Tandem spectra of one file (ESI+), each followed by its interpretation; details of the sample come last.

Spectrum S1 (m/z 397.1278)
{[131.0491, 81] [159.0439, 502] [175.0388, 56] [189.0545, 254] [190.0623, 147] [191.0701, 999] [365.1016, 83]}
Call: Composition C22H21O7+; not identified further. Elutes at 252 s.
Peak formulas, by exact mass: 365.1016 C21H17O6+ loss of CH4O; 191.0701 C11H11O3+; 190.0623 C11H10O3+•; 189.0545 C11H9O3+; 175.0388 C10H7O3+; 159.0439 C10H7O2+; 131.0491 C9H7O+

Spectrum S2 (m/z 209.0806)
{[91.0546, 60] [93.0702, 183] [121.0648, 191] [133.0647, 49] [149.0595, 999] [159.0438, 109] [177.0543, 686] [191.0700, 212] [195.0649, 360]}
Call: Composition C11H13O4+; not identified further. Elutes at 245 s.
Peak formulas, by exact mass: 195.0649 C10H11O4+ loss of CH2; 191.0700 C11H11O3+ loss of H2O; 177.0543 C10H9O3+ loss of CH4O; 159.0438 C10H7O2+ loss of CH6O2; 149.0595 C9H9O2+ loss of C2H4O2; 133.0647 C9H9O+ loss of C2H4O3; 121.0648 C8H9O+ loss of C3H4O3; 93.0702 C7H9+ loss of C4H4O4; 91.0546 C7H7+ loss of C4H6O4

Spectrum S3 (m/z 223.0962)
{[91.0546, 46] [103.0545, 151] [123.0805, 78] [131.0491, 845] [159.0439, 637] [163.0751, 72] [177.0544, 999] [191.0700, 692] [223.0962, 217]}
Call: Likely formula C12H14O4 ([M+H]+, ion C12H15O4+). Elutes at 236 s.
Peak formulas, by exact mass: 223.0962 precursor; 191.0700 C11H11O3+ loss of CH4O; 177.0544 C10H9O3+ loss of C2H6O; 163.0751 C10H11O2+ loss of C2H4O2; 159.0439 C10H7O2+ loss of C2H8O2; 131.0491 C9H7O+ loss of C3H8O3; 123.0805 C8H11O+ loss of C4H4O3; 103.0545 C8H7+ loss of C4H8O4; 91.0546 C7H7+ loss of C5H8O4
Structure candidates for C12H14O4 [M+H]+, most likely first: 0.06 dimethyl 2-benzylpropanedioate, COC(=O)C(Cc1ccccc1)C(=O)OC; 0.04 dimethyl 3,3a,6,6a-tetrahydropentalene-1,4-dicarboxylate, COC(=O)C1=CCC2C(C(=O)OC)=CCC12; 0.90 none of these

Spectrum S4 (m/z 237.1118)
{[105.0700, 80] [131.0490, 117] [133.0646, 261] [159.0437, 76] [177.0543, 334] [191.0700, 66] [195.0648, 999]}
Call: Likely formula C13H16O4 ([M+H]+, ion C13H17O4+). Elutes at 243 s.
Peak formulas, by exact mass: 195.0648 C10H11O4+ loss of C3H6; 191.0700 C11H11O3+ loss of C2H6O; 177.0543 C10H9O3+ loss of C3H8O; 159.0437 C10H7O2+ loss of C3H10O2; 133.0646 C9H9O+ loss of C4H8O3; 131.0490 C9H7O+ loss of C4H10O3; 105.0700 C8H9+ loss of C5H8O4

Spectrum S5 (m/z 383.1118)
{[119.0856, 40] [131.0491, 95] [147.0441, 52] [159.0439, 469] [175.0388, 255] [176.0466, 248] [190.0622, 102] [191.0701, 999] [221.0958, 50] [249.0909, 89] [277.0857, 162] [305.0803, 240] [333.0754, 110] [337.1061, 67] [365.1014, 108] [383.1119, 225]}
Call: Composition C21H19O7+; not identified further. Elutes at 250 s.
Peak formulas, by exact mass: 383.1119 precursor; 365.1014 C21H17O6+ loss of H2O; 333.0754 C20H13O5+ loss of CH6O2; 305.0803 C19H13O4+ loss of C2H6O3; 277.0857 C18H13O3+ loss of C3H6O4; 249.0909 C17H13O2+ loss of C4H6O5; 221.0958 C16H13O+ loss of C5H6O6; 191.0701 C11H11O3+ loss of C10H8O4; 190.0622 C11H10O3+•; 176.0466 C10H8O3+•; 175.0388 C10H7O3+; 159.0439 C10H7O2+; 147.0441 C9H7O2+; 131.0491 C9H7O+; 119.0856 C9H11+

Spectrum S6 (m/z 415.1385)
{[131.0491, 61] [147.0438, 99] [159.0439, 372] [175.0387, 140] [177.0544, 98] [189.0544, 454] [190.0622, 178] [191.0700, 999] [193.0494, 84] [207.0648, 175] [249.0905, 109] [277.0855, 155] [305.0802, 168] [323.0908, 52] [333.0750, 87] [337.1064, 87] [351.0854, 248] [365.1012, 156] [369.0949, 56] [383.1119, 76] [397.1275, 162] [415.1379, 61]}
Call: Composition C22H23O8+; not identified further. Elutes at 240 s.
Peak formulas, by exact mass: 415.1379 precursor; 397.1275 C22H21O7+ loss of H2O; 383.1119 C21H19O7+ loss of CH4O; 337.1064 C20H17O5+ loss of C2H6O3; 323.0908 C19H15O5+ loss of C3H8O3; 305.0802 C19H13O4+ loss of C3H10O4; 277.0855 C18H13O3+ loss of C4H10O5; 249.0905 C17H13O2+ loss of C5H10O6; 207.0648 C11H11O4+; 193.0494 C10H9O4+; 191.0700 C11H11O3+; 190.0622 C11H10O3+•; 189.0544 C11H9O3+; 177.0544 C10H9O3+; 175.0387 C10H7O3+; 159.0439 C10H7O2+; 147.0438 C9H7O2+; 131.0491 C9H7O+

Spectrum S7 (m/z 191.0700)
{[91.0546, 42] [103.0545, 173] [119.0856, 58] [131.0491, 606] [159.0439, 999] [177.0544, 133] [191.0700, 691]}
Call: Composition C11H11O3+; not identified further. Elutes at 245 s.
Peak formulas, by exact mass: 191.0700 precursor; 177.0544 C10H9O3+ loss of CH2; 159.0439 C10H7O2+ loss of CH4O; 131.0491 C9H7O+ loss of C2H4O2; 119.0856 C9H11+ loss of C2O3; 103.0545 C8H7+ loss of C3H4O3; 91.0546 C7H7+ loss of C4H4O3

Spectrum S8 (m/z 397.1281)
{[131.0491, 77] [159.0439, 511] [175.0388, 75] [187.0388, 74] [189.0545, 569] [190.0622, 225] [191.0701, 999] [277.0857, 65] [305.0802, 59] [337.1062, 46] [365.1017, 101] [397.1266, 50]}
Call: Composition C22H21O7+; not identified further. Elutes at 234 s.
Peak formulas, by exact mass: 397.1266 precursor; 365.1017 C21H17O6+ loss of CH4O; 305.0802 C19H13O4+ loss of C3H8O3; 277.0857 C18H13O3+ loss of C4H8O4; 191.0701 C11H11O3+; 190.0622 C11H10O3+•; 189.0545 C11H9O3+; 187.0388 C11H7O3+; 175.0388 C10H7O3+; 159.0439 C10H7O2+; 131.0491 C9H7O+

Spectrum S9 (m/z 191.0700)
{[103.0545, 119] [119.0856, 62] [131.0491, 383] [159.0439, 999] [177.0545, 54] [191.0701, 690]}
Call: Composition C11H11O3+; not identified further. May be an in-source fragment. Elutes at 251 s.
Peak formulas, by exact mass: 191.0701 precursor; 177.0545 C10H9O3+ loss of CH2; 159.0439 C10H7O2+ loss of CH4O; 131.0491 C9H7O+ loss of C2H4O2; 119.0856 C9H11+ loss of C2O3; 103.0545 C8H7+ loss of C3H4O3

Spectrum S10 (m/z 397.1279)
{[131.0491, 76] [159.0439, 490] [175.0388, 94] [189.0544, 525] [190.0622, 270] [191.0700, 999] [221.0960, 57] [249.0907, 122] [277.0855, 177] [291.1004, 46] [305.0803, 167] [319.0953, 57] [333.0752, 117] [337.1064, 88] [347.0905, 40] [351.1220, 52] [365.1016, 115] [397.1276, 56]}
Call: Composition C22H21O7+; not identified further. Elutes at 240 s.
Peak formulas, by exact mass: 397.1276 precursor; 365.1016 C21H17O6+ loss of CH4O; 351.1220 C21H19O5+ loss of CH2O2; 337.1064 C20H17O5+ loss of C2H4O2; 333.0752 C20H13O5+ loss of C2H8O2; 305.0803 C19H13O4+ loss of C3H8O3; 277.0855 C18H13O3+ loss of C4H8O4; 249.0907 C17H13O2+ loss of C5H8O5; 221.0960 C16H13O+ loss of C6H8O6; 191.0700 C11H11O3+; 190.0622 C11H10O3+•; 189.0544 C11H9O3+; 175.0388 C10H7O3+; 159.0439 C10H7O2+; 131.0491 C9H7O+

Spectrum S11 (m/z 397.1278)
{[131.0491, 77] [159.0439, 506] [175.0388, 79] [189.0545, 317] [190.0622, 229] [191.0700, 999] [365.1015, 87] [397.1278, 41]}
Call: Composition C22H21O7+; not identified further. Elutes at 246 s.
Peak formulas, by exact mass: 397.1278 precursor; 365.1015 C21H17O6+ loss of CH4O; 191.0700 C11H11O3+; 190.0622 C11H10O3+•; 189.0545 C11H9O3+; 175.0388 C10H7O3+; 159.0439 C10H7O2+; 131.0491 C9H7O+

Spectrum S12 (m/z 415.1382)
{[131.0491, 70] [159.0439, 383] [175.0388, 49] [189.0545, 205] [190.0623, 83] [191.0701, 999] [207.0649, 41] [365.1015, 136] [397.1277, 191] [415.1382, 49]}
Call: Composition C22H23O8+; not identified further. Elutes at 252 s.
Peak formulas, by exact mass: 415.1382 precursor; 397.1277 C22H21O7+ loss of H2O; 365.1015 C21H17O6+ loss of CH6O2; 207.0649 C11H11O4+; 191.0701 C11H11O3+; 189.0545 C11H9O3+; 175.0388 C10H7O3+; 159.0439 C10H7O2+; 131.0491 C9H7O+

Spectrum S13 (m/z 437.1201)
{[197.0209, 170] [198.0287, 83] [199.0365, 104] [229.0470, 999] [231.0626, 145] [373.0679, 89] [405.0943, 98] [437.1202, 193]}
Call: Likely formula C22H22O8 ([M+Na]+, ion C22H22NaO8+). Elutes at 249 s.
Peak formulas, by exact mass: 437.1202 precursor; 405.0943 C21H18NaO7+ loss of CH4O; 231.0626 C11H12NaO4+; 229.0470 C11H10NaO4+; 199.0365 C10H8NaO3+; 197.0209 C10H6NaO3+

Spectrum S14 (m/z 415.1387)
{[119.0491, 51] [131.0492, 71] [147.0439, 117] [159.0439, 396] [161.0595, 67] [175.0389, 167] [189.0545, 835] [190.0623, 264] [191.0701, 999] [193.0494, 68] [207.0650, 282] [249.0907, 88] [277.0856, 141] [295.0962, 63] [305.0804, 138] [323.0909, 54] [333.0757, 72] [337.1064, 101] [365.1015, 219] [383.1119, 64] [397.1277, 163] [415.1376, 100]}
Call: Composition C22H23O8+; not identified further. Elutes at 235 s.
Peak formulas, by exact mass: 415.1376 precursor; 397.1277 C22H21O7+ loss of H2O; 383.1119 C21H19O7+ loss of CH4O; 365.1015 C21H17O6+ loss of CH6O2; 337.1064 C20H17O5+ loss of C2H6O3; 333.0757 C20H13O5+ loss of C2H10O3; 323.0909 C19H15O5+ loss of C3H8O3; 305.0804 C19H13O4+ loss of C3H10O4; 295.0962 C18H15O4+ loss of C4H8O4; 277.0856 C18H13O3+ loss of C4H10O5; 249.0907 C17H13O2+ loss of C5H10O6; 207.0650 C11H11O4+; 193.0494 C10H9O4+; 191.0701 C11H11O3+; 190.0623 C11H10O3+•; 189.0545 C11H9O3+; 175.0389 C10H7O3+; 161.0595 C10H9O2+; 159.0439 C10H7O2+; 147.0439 C9H7O2+; 131.0492 C9H7O+; 119.0491 C8H7O+

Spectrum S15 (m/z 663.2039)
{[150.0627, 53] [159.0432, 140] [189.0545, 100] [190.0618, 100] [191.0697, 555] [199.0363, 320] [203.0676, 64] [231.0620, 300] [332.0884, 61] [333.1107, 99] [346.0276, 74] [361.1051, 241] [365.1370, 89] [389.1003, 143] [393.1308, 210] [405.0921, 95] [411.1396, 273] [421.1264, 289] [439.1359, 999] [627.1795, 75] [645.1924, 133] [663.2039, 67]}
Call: C30H26F3N10O5+ fits the precursor and fragments; [M+H]+ of C30H25F3N10O5. Structure not assigned. Elutes at 241 s.
Peak formulas, by exact mass: 663.2039 precursor; 645.1924 C30H24F3N10O4+ loss of H2O; 346.0276 C15H6F2N3O5+

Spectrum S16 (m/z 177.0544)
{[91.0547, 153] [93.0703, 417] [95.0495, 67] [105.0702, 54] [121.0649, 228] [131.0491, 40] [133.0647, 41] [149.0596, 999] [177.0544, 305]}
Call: Composition C10H9O3+; not identified further. Elutes at 250 s.
Peak formulas, by exact mass: 177.0544 precursor; 149.0596 C9H9O2+ loss of CO; 133.0647 C9H9O+ loss of CO2; 131.0491 C9H7O+ loss of CH2O2; 121.0649 C8H9O+ loss of C2O2; 105.0702 C8H9+ loss of C2O3; 95.0495 C6H7O+ loss of C4H2O2; 93.0703 C7H9+ loss of C3O3; 91.0547 C7H7+ loss of C3H2O3

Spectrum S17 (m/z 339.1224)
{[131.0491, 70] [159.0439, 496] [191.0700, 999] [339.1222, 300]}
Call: Composition C20H19O5+; not identified further. Elutes at 247 s.
Peak formulas, by exact mass: 339.1222 precursor; 191.0700 C11H11O3+ loss of C9H8O2; 159.0439 C10H7O2+ loss of C10H12O3; 131.0491 C9H7O+

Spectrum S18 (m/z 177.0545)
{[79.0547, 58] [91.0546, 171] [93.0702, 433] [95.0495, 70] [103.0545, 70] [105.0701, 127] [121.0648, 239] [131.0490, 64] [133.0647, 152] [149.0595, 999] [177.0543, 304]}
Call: Composition C10H9O3+; not identified further. Elutes at 244 s.
Peak formulas, by exact mass: 177.0543 precursor; 149.0595 C9H9O2+ loss of CO; 133.0647 C9H9O+ loss of CO2; 131.0490 C9H7O+ loss of CH2O2; 121.0648 C8H9O+ loss of C2O2; 105.0701 C8H9+ loss of C2O3; 103.0545 C8H7+ loss of C2H2O3; 95.0495 C6H7O+ loss of C4H2O2; 93.0702 C7H9+ loss of C3O3; 91.0546 C7H7+ loss of C3H2O3; 79.0547 C6H7+ loss of C4H2O3

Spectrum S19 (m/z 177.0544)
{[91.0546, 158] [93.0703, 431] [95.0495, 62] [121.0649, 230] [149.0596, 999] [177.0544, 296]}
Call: Composition C10H9O3+; not identified further. Elutes at 238 s.
Peak formulas, by exact mass: 177.0544 precursor; 149.0596 C9H9O2+ loss of CO; 121.0649 C8H9O+ loss of C2O2; 95.0495 C6H7O+ loss of C4H2O2; 93.0703 C7H9+ loss of C3O3; 91.0546 C7H7+ loss of C3H2O3

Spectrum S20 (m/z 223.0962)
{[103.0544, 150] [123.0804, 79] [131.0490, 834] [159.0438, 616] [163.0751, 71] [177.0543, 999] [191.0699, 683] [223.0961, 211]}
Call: Likely formula C12H14O4 ([M+H]+, ion C12H15O4+). Elutes at 242 s.
Peak formulas, by exact mass: 223.0961 precursor; 191.0699 C11H11O3+ loss of CH4O; 177.0543 C10H9O3+ loss of C2H6O; 163.0751 C10H11O2+ loss of C2H4O2; 159.0438 C10H7O2+ loss of C2H8O2; 131.0490 C9H7O+ loss of C3H8O3; 123.0804 C8H11O+ loss of C4H4O3; 103.0544 C8H7+ loss of C4H8O4
Structure candidates for C12H14O4 [M+H]+, most likely first: 0.06 dimethyl 2-benzylpropanedioate, COC(=O)C(Cc1ccccc1)C(=O)OC; 0.04 dimethyl 3,3a,6,6a-tetrahydropentalene-1,4-dicarboxylate, COC(=O)C1=CCC2C(C(=O)OC)=CCC12; 0.90 none of these

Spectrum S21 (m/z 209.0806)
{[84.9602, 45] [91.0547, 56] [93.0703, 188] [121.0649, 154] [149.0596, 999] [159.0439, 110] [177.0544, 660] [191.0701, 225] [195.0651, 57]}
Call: Composition C11H13O4+; not identified further. Elutes at 250 s.
Peak formulas, by exact mass: 195.0651 C10H11O4+ loss of CH2; 191.0701 C11H11O3+ loss of H2O; 177.0544 C10H9O3+ loss of CH4O; 159.0439 C10H7O2+ loss of CH6O2; 149.0596 C9H9O2+ loss of C2H4O2; 121.0649 C8H9O+ loss of C3H4O3; 93.0703 C7H9+ loss of C4H4O4; 91.0547 C7H7+ loss of C4H6O4

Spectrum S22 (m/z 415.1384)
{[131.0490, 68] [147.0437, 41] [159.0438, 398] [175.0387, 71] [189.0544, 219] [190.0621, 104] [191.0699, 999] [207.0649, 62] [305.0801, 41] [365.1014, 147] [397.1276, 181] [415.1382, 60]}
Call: Composition C22H23O8+; not identified further. Elutes at 246 s.
Peak formulas, by exact mass: 415.1382 precursor; 397.1276 C22H21O7+ loss of H2O; 365.1014 C21H17O6+ loss of CH6O2; 207.0649 C11H11O4+; 191.0699 C11H11O3+; 190.0621 C11H10O3+•; 189.0544 C11H9O3+; 175.0387 C10H7O3+; 159.0438 C10H7O2+; 147.0437 C9H7O2+; 131.0490 C9H7O+

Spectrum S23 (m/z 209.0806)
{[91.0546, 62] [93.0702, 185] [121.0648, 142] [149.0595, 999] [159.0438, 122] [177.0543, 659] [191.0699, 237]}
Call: Composition C11H13O4+; not identified further. Elutes at 239 s.
Peak formulas, by exact mass: 191.0699 C11H11O3+ loss of H2O; 177.0543 C10H9O3+ loss of CH4O; 159.0438 C10H7O2+ loss of CH6O2; 149.0595 C9H9O2+ loss of C2H4O2; 121.0648 C8H9O+ loss of C3H4O3; 93.0702 C7H9+ loss of C4H4O4; 91.0546 C7H7+ loss of C4H6O4

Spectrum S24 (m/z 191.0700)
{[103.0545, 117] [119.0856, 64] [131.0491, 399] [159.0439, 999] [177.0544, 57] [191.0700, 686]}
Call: Composition C11H11O3+; not identified further. May be an in-source fragment. Elutes at 239 s.
Peak formulas, by exact mass: 191.0700 precursor; 177.0544 C10H9O3+ loss of CH2; 159.0439 C10H7O2+ loss of CH4O; 131.0491 C9H7O+ loss of C2H4O2; 119.0856 C9H11+ loss of C2O3; 103.0545 C8H7+ loss of C3H4O3

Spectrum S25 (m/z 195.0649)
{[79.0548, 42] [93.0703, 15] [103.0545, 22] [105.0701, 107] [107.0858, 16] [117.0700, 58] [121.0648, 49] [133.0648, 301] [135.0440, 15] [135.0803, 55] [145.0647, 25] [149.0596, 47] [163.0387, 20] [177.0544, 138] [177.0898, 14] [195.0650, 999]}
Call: Composition C10H11O4+; not identified further. Elutes at 245 s.
Peak formulas, by exact mass: 195.0650 precursor; 177.0544 C10H9O3+ loss of H2O; 163.0387 C9H7O3+ loss of CH4O; 149.0596 C9H9O2+ loss of CH2O2; 135.0440 C8H7O2+ loss of C2H4O2; 133.0648 C9H9O+ loss of CH2O3; 121.0648 C8H9O+ loss of C2H2O3; 117.0700 C9H9+ loss of CH2O4; 107.0858 C8H11+ loss of C2O4; 105.0701 C8H9+ loss of C2H2O4; 103.0545 C8H7+ loss of C2H4O4; 93.0703 C7H9+ loss of C3H2O4; 79.0548 C6H7+ loss of C4H4O4

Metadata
Sample origin: Stachytarpheta cayennensis
Acquired on: Q Exactive
This injection: material: plant; method: C18 reverse phase, positive mode, Q Exactive; extract: methanol-water (4:1); latitude and longitude as deposited: 21.59 N, 157.96 W
Study: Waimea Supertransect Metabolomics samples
